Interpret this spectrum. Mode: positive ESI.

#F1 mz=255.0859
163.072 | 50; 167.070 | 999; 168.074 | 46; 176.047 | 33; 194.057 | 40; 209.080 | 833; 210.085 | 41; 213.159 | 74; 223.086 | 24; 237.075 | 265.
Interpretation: Assigned ions: 237.075 C12H13O5+, 209.080 C11H13O4+, 167.070 C9H11O3+. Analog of 46-dimethylcurvulinic acid (CC(=O)c1c(O)c(C)c(O)c(C)c1CC(=O)O); mass difference +15.9949, +O. 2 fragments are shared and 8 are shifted. Formula C12H14O6, [M+H]+. Most simply an extra oxygen (hydroxylated or oxidized form), position undetermined. Treat the relationship as a lead only. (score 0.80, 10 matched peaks). It comes off at 3.3 min.

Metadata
Source given for the study: Alternaria
MS platform: Q Exactive
Preparation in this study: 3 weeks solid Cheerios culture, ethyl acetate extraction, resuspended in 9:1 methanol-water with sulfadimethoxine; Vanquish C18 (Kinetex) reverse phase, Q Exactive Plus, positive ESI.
Extract: ethyl acetate
Time: 3 weeks
Method: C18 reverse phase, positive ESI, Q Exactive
Material: fungal culture extract
Title: Chemical and Genetic Fungal Diversity
Accession: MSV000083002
